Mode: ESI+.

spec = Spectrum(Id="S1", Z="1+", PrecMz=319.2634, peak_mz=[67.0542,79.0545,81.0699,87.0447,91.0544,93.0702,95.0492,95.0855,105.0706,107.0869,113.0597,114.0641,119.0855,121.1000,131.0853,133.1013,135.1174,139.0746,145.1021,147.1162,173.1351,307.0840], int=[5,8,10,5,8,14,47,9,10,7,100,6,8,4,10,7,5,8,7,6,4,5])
The ion is C21H35O2+. Estimated probability 0.98. Retention 343 s.
Annotated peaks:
- 67.0542 C5H7+
- 79.0545 C6H7+
- 81.0699 C6H9+
- 87.0447 C4H7O2+
- 91.0544 C7H7+
- 93.0702 C7H9+
- 95.0492 C6H7O+
- 95.0855 C7H11+
- 105.0706 C8H9+
- 113.0597 C6H9O2+
- 119.0855 C9H11+
- 131.0853 C10H11+ loss of C11H24O2
- 133.1013 C10H13+ loss of C11H22O2
- 135.1174 C10H15+ loss of C11H20O2
- 139.0746 C8H11O2+ loss of C13H24
- 145.1021 C11H13+ loss of C10H22O2
- 147.1162 C11H15+ loss of C10H20O2

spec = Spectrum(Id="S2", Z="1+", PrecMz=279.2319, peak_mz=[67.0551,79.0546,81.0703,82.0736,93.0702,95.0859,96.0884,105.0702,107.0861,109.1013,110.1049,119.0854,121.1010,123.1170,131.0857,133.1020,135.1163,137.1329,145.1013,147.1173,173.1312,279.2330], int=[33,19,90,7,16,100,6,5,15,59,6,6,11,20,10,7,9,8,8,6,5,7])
The ion is C18H31O2+. Likely class: Fatty Acyls. Estimated probability 1.00. Retention 367 s.
Annotated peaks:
- 67.0551 C5H7+
- 79.0546 C6H7+
- 81.0703 C6H9+ loss of C12H22O2
- 93.0702 C7H9+ loss of C11H22O2
- 95.0859 C7H11+ loss of C11H20O2
- 105.0702 C8H9+ loss of C10H22O2
- 107.0861 C8H11+ loss of C10H20O2
- 109.1013 C8H13+ loss of C10H18O2
- 119.0854 C9H11+ loss of C9H20O2
- 121.1010 C9H13+ loss of C9H18O2
- 123.1170 C9H15+ loss of C9H16O2
- 131.0857 C10H11+ loss of C8H20O2
- 133.1020 C10H13+ loss of C8H18O2
- 135.1163 C10H15+ loss of C8H16O2
- 137.1329 C10H17+ loss of C8H14O2
- 145.1013 C11H13+ loss of C7H18O2
- 147.1173 C11H15+ loss of C7H16O2
- 279.2330 C18H31O2+ (precursor)

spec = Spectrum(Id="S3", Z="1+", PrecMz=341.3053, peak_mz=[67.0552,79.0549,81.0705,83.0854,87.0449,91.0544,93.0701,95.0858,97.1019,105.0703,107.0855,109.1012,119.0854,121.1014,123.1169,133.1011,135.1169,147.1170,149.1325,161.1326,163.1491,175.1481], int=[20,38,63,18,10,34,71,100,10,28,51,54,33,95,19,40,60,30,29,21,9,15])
The ion is C21H41O3+. Estimated probability 0.99. Retention 348 s.
Annotated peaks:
- 67.0552 C5H7+
- 79.0549 C6H7+
- 81.0705 C6H9+
- 83.0854 C6H11+
- 87.0449 C4H7O2+
- 91.0544 C7H7+
- 93.0701 C7H9+
- 95.0858 C7H11+
- 97.1019 C7H13+
- 105.0703 C8H9+
- 107.0855 C8H11+
- 109.1012 C8H13+
- 119.0854 C9H11+
- 121.1014 C9H13+
- 123.1169 C9H15+
- 133.1011 C10H13+
- 135.1169 C10H15+
- 147.1170 C11H15+ loss of C10H26O3
- 149.1325 C11H17+ loss of C10H24O3
- 161.1326 C12H17+ loss of C9H24O3
- 163.1491 C12H19+ loss of C9H22O3
- 175.1481 C13H19+ loss of C8H22O3

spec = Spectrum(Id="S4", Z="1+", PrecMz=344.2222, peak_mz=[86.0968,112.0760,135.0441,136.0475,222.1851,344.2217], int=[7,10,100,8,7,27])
Neutral formula C21H29NO3 ([M+H]+); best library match Piperolein B, SMILES C1CCCN(C(=O)CCCCCCC=Cc2ccc3c(c2)OCO3)C1. Belongs to Organoheterocyclic compounds > Benzodioxoles. Retention 312 s.
Annotated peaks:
- 86.0968 C5H12N+ (*N1CCCCC1)
- 112.0760 C6H10NO+ (*C(=O)N1CCCCC1)
- 135.0441 C8H7O2+
- 222.1851 C14H24NO+ (*C=CCCCCCCC(=O)N1CCCCC1)
- 344.2217 C21H30NO3+ (precursor)

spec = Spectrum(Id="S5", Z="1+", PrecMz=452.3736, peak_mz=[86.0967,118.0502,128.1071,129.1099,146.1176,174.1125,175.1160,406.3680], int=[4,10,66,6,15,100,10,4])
Level 4: C27H50NO4+. Retention 330 s.
Annotated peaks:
- 118.0502 C4H8NO3+
- 128.1071 C7H14NO+
- 146.1176 C7H16NO2+
- 174.1125 C8H16NO3+

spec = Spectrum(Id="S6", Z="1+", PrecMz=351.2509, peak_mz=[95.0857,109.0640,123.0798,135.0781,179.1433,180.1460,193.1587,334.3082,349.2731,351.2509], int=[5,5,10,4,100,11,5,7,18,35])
The ion is C19H36NaO4+. Another ion of the same compound would help confirm this. Estimated probability 0.95. Retention 335 s.
Annotated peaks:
- 95.0857 C7H11+
- 109.0640 C7H9O+
- 123.0798 C8H11O+
- 179.1433 C12H19O+ loss of C7H17NaO3
- 193.1587 C13H21O+ loss of C6H15NaO3
- 351.2509 C19H36NaO4+ (precursor)

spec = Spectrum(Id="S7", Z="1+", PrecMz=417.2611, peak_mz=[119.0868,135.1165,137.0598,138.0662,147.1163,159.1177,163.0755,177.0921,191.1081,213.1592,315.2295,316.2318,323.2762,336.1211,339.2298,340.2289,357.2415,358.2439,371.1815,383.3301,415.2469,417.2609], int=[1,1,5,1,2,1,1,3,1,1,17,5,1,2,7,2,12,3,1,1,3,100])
Likely formula C23H38O5 ([M+Na]+, ion C23H38NaO5+). Estimated probability 0.92. Retention 311 s.
Annotated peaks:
- 135.1165 C10H15+
- 137.0598 C8H9O2+
- 147.1163 C11H15+
- 159.1177 C12H15+
- 163.0755 C10H11O2+
- 177.0921 C11H13O2+
- 315.2295 C19H32NaO2+ loss of C4H6O3
- 339.2298 C21H32NaO2+ loss of C2H6O3
- 357.2415 C21H34NaO3+ loss of C2H4O2
- 417.2609 C23H38NaO5+ (precursor)

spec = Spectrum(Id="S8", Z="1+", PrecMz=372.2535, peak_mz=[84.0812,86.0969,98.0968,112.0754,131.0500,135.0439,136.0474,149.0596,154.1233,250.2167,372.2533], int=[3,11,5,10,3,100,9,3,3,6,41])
Likely formula C23H33NO3 ([M+H]+, ion C23H34NO3+). Likely class: Benzodioxoles. Estimated probability 0.99. Retention 360 s.
Annotated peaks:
- 86.0969 C5H12N+
- 98.0968 C6H12N+
- 112.0754 C6H10NO+
- 135.0439 C8H7O2+
- 250.2167 C16H28NO+ loss of C7H6O2
- 372.2533 C23H34NO3+ (precursor)
Possible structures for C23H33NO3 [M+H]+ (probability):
- 11-(1,3-benzodioxol-5-yl)-1-piperidin-1-ylundec-10-en-1-one, O=C(CCCCCCCCC=Cc1ccc2c(c1)OCO2)N1CCCCC1 (in silico) (0.22)
- none of these (0.78)

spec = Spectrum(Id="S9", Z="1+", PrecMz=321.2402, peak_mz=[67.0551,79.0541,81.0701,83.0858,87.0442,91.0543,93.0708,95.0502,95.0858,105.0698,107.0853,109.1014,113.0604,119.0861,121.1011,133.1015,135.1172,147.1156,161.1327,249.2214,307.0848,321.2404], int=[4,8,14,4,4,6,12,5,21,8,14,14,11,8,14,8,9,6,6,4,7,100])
The ion is C18H34NaO3+. Estimated probability 0.90. Retention 347 s.
Annotated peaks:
- 67.0551 C5H7+
- 79.0541 C6H7+
- 81.0701 C6H9+
- 83.0858 C6H11+
- 87.0442 C4H7O2+
- 91.0543 C7H7+
- 93.0708 C7H9+
- 95.0502 C6H7O+
- 95.0858 C7H11+
- 105.0698 C8H9+
- 107.0853 C8H11+
- 109.1014 C8H13+
- 113.0604 C6H9O2+
- 119.0861 C9H11+
- 121.1011 C9H13+
- 133.1015 C10H13+ loss of C8H21NaO3
- 135.1172 C10H15+ loss of C8H19NaO3
- 161.1327 C12H17+ loss of C6H17NaO3
- 249.2214 C17H29O+ loss of CH5NaO2
- 321.2404 C18H34NaO3+ (precursor)
Possible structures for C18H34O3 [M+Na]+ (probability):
- rosaprostol, CCCCCCC1CCC(O)C1CCCCCCC(=O)O (0.06)
- none of these (0.94)

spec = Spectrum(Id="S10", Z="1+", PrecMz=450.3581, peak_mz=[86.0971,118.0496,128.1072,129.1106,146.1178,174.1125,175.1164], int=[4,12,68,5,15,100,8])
Ion formula probably C27H48NO4+. Estimated probability 0.60. Retention 319 s.
Annotated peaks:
- 86.0971 C5H12N+
- 118.0496 C4H8NO3+
- 128.1072 C7H14NO+
- 146.1178 C7H16NO2+
- 174.1125 C8H16NO3+

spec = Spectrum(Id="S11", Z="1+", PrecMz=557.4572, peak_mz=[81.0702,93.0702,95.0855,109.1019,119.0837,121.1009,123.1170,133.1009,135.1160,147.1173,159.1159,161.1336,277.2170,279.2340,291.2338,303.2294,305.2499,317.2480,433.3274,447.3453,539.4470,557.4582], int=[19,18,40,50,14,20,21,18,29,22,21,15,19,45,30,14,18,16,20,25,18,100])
The ion is C36H61O4+. Estimated probability 0.96. Retention 371 s.
Annotated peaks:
- 81.0702 C6H9+
- 93.0702 C7H9+
- 95.0855 C7H11+
- 109.1019 C8H13+
- 121.1009 C9H13+
- 123.1170 C9H15+
- 133.1009 C10H13+
- 147.1173 C11H15+
- 161.1336 C12H17+
- 277.2170 C18H29O2+
- 317.2480 C21H33O2+
- 539.4470 C36H59O3+ loss of H2O
- 557.4582 C36H61O4+ (precursor)

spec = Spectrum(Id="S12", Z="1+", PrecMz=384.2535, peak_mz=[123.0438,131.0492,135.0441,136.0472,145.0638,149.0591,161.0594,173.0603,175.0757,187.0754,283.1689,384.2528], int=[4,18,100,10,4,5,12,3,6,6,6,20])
[M+H]+ of guineensine (C24H33NO3); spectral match. C(C=CC=CC(=O)NCC(C)C)CCCCCC=Cc1ccc2c(c1)OCO2 Chain, branch and double-bond positions are not determined. Compound class: Organoheterocyclic compounds > Benzodioxoles. Retention 355 s.
Annotated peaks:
- 123.0438 C7H7O2+
- 131.0492 C9H7O+
- 135.0441 C8H7O2+
- 149.0591 C9H9O2+
- 161.0594 C10H9O2+
- 173.0603 C11H9O2+
- 175.0757 C11H11O2+
- 187.0754 C12H11O2+ loss of C12H23NO
- 283.1689 C19H23O2+ loss of C5H11NO
- 384.2528 C24H34NO3+ (precursor)

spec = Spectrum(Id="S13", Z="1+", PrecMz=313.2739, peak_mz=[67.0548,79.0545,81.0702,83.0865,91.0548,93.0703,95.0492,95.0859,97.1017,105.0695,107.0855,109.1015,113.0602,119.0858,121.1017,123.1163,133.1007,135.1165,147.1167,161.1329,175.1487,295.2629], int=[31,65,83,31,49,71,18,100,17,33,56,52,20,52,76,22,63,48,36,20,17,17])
Likely formula C19H36O3 ([M+H]+, ion C19H37O3+). Estimated probability 0.77. Retention 312 s.
Annotated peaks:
- 67.0548 C5H7+
- 79.0545 C6H7+
- 81.0702 C6H9+
- 83.0865 C6H11+
- 91.0548 C7H7+
- 93.0703 C7H9+
- 95.0492 C6H7O+
- 95.0859 C7H11+
- 97.1017 C7H13+
- 105.0695 C8H9+
- 107.0855 C8H11+
- 109.1015 C8H13+
- 113.0602 C6H9O2+
- 119.0858 C9H11+ loss of C10H26O3
- 121.1017 C9H13+ loss of C10H24O3
- 123.1163 C9H15+ loss of C10H22O3
- 133.1007 C10H13+ loss of C9H24O3
- 135.1165 C10H15+ loss of C9H22O3
- 147.1167 C11H15+ loss of C8H22O3
- 161.1329 C12H17+ loss of C7H20O3
- 295.2629 C19H35O2+ loss of H2O

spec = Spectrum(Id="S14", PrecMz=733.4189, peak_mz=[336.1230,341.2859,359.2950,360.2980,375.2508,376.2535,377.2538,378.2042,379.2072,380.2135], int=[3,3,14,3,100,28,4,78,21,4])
No annotation. Retention 318 s.

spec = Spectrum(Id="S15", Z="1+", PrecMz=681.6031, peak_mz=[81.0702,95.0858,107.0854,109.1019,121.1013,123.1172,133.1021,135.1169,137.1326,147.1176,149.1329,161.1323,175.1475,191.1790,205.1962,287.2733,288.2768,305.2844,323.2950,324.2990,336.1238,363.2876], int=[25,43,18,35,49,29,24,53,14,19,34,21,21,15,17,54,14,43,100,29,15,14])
The ion is C42H81O6+. Estimated probability 0.98. Retention 349 s.
Annotated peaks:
- 81.0702 C6H9+
- 95.0858 C7H11+
- 107.0854 C8H11+
- 109.1019 C8H13+
- 121.1013 C9H13+
- 123.1172 C9H15+
- 133.1021 C10H13+
- 135.1169 C10H15+
- 137.1326 C10H17+
- 147.1176 C11H15+
- 149.1329 C11H17+
- 161.1323 C12H17+
- 175.1475 C13H19+
- 191.1790 C14H23+
- 205.1962 C15H25+
- 287.2733 C21H35+
- 305.2844 C21H37O+
- 323.2950 C21H39O2+

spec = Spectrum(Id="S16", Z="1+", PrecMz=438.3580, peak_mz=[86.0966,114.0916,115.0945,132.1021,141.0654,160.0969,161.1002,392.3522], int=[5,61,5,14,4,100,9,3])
Likely formula C26H47NO4 ([M+H]+, ion C26H48NO4+). Likely class: Carboxylic acids and derivatives. Estimated probability 0.86. Retention 318 s.
Annotated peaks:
- 86.0966 C5H12N+
- 114.0916 C6H12NO+
- 132.1021 C6H14NO2+
- 160.0969 C7H14NO3+

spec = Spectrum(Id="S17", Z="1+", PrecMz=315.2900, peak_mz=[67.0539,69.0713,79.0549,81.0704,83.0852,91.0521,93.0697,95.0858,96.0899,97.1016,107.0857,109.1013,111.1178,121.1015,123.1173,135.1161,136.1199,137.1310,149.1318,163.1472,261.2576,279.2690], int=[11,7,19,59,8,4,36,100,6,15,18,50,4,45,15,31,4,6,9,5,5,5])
Likely formula C19H38O3 ([M+H]+, ion C19H39O3+). Estimated probability 0.95. Retention 338 s.
Annotated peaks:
- 67.0539 C5H7+
- 79.0549 C6H7+
- 81.0704 C6H9+
- 83.0852 C6H11+
- 93.0697 C7H9+
- 95.0858 C7H11+
- 97.1016 C7H13+
- 107.0857 C8H11+
- 109.1013 C8H13+
- 121.1015 C9H13+ loss of C10H26O3
- 123.1173 C9H15+ loss of C10H24O3
- 135.1161 C10H15+ loss of C9H24O3
- 149.1318 C11H17+ loss of C8H22O3
- 261.2576 C19H33+ loss of 3 H2O
- 279.2690 C19H35O+ loss of 2 H2O

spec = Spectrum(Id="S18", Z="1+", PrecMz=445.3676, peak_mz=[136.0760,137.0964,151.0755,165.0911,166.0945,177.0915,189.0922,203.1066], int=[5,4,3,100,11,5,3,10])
The ion is C29H49O3+. Likely class: Prenol lipids. Estimated probability 1.00. Retention 373 s.
Annotated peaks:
- 137.0964 C9H13O+
- 165.0911 C10H13O2+
- 177.0915 C11H13O2+
- 203.1066 C13H15O2+
Possible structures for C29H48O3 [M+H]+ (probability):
- Cc1c(C)c2c(c(C)c1O)CC(=O)C(C)(CCCC(C)CCCC(C)CCCC(C)C)O2 (0.07)
- Cc1c(C)c2c(c(C)c1O)CCC(C)(CCCC(C)CCCC(C)CCCC(C)C=O)O2 (in silico) (0.05)
- none of these (0.88)

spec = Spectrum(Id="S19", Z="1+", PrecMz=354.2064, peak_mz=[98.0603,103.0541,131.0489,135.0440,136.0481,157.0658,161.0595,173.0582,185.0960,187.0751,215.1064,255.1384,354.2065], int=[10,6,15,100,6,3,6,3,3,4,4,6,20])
The ion is C22H28NO3+. Likely class: Benzodioxoles. Estimated probability 1.00. Retention 307 s.
Annotated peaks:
- 98.0603 C5H8NO+
- 103.0541 C8H7+
- 131.0489 C9H7O+
- 135.0440 C8H7O2+
- 161.0595 C10H9O2+ loss of C12H19NO
- 187.0751 C12H11O2+ loss of C10H17NO
- 255.1384 C17H19O2+ loss of C5H9NO
- 354.2065 C22H28NO3+ (precursor)

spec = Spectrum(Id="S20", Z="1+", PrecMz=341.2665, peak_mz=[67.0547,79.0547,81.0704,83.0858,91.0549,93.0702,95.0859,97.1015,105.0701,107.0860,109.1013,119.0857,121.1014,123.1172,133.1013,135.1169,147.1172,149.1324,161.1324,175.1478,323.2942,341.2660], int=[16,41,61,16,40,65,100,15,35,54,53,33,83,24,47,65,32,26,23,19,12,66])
Formula C18H38O4 ([M+Na]+), rings plus double bonds: 0. No structure assigned. Retention 348 s.
Annotated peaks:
- 67.0547 C5H7+
- 79.0547 C6H7+
- 81.0704 C6H9+
- 83.0858 C6H11+
- 91.0549 C7H7+
- 93.0702 C7H9+
- 95.0859 C7H11+
- 97.1015 C7H13+
- 105.0701 C8H9+
- 107.0860 C8H11+
- 109.1013 C8H13+
- 119.0857 C9H11+
- 121.1014 C9H13+
- 123.1172 C9H15+
- 133.1013 C10H13+
- 135.1169 C10H15+
- 147.1172 C11H15+ loss of C7H23NaO4
- 149.1324 C11H17+ loss of C7H21NaO4
- 161.1324 C12H17+ loss of C6H21NaO4
- 175.1478 C13H19+ loss of C5H19NaO4
- 341.2660 C18H38NaO4+ (precursor)

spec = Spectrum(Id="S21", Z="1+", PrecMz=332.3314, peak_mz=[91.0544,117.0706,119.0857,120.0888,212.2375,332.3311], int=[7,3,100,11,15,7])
The ion is C23H42N+. Likely class: Benzene and substituted derivatives. Estimated probability 1.00. Retention 330 s.
Annotated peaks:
- 91.0544 C7H7+
- 119.0857 C9H11+
- 212.2375 C14H30N+ loss of C9H12
- 332.3311 C23H42N+ (precursor)

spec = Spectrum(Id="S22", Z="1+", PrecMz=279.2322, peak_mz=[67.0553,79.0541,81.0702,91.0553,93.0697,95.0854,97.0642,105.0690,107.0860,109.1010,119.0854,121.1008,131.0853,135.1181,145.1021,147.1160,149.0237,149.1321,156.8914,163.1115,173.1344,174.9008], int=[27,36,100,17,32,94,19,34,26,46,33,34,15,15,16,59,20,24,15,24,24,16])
The ion is C18H31O2+. Estimated probability 1.00. Retention 324 s.
Annotated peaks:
- 67.0553 C5H7+
- 79.0541 C6H7+
- 81.0702 C6H9+ loss of C12H22O2
- 91.0553 C7H7+ loss of C11H24O2
- 93.0697 C7H9+ loss of C11H22O2
- 95.0854 C7H11+ loss of C11H20O2
- 97.0642 C6H9O+ loss of C12H22O
- 107.0860 C8H11+ loss of C10H20O2
- 109.1010 C8H13+ loss of C10H18O2
- 119.0854 C9H11+ loss of C9H20O2
- 121.1008 C9H13+ loss of C9H18O2
- 131.0853 C10H11+ loss of C8H20O2
- 145.1021 C11H13+ loss of C7H18O2
- 147.1160 C11H15+ loss of C7H16O2
- 149.1321 C11H17+ loss of C7H14O2
- 163.1115 C11H15O+ loss of C7H16O

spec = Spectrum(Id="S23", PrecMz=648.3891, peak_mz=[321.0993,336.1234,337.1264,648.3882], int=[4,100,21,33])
No annotation. Retention 330 s.

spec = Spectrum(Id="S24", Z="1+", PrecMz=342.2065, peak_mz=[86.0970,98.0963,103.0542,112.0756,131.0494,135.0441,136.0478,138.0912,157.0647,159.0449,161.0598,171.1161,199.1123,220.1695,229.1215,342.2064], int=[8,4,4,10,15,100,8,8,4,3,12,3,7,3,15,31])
[M+H]+, C21H27NO3, O=C(C=CCCCCC=Cc1ccc2c(c1)OCO2)N1CCCCC1, Pipernonaline [level 2] A positional isomer or stereoisomer could give the same spectrum. Class: Organoheterocyclic compounds > Benzodioxoles. Retention 301 s.
Annotated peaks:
- 86.0970 C5H12N+ (*N1CCCCC1)
- 98.0963 C6H12N+
- 103.0542 C8H7+
- 112.0756 C6H10NO+ (*C(=O)N1CCCCC1)
- 131.0494 C9H7O+
- 135.0441 C8H7O2+
- 138.0912 C8H12NO+ (*C=CC(=O)N1CCCCC1)
- 157.0647 C11H9O+ loss of C10H19NO2
- 159.0449 C10H7O2+ loss of C11H21NO
- 161.0598 C10H9O2+ (*CC=Cc1ccc2c(c1)OCO2)
- 171.1161 C13H15+ loss of C8H13NO3
- 199.1123 C14H15O+ loss of C7H13NO2
- 220.1695 C14H22NO+ (*C=CCCCCC=CC(=O)N1CCCCC1)
- 342.2064 C21H28NO3+ (precursor)

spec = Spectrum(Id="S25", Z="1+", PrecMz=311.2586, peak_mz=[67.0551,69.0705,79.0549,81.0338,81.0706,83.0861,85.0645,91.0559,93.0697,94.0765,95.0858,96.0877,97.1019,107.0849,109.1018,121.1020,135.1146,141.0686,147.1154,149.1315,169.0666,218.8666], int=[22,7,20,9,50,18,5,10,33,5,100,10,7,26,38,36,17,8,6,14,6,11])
The ion is C19H35O3+. Likely class: Fatty Acyls. Estimated probability 1.00. Retention 321 s.
Annotated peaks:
- 67.0551 C5H7+
- 69.0705 C5H9+
- 79.0549 C6H7+
- 81.0338 C5H5O+
- 81.0706 C6H9+
- 83.0861 C6H11+
- 85.0645 C5H9O+
- 93.0697 C7H9+
- 95.0858 C7H11+
- 97.1019 C7H13+
- 107.0849 C8H11+
- 109.1018 C8H13+
- 121.1020 C9H13+ loss of C10H22O3
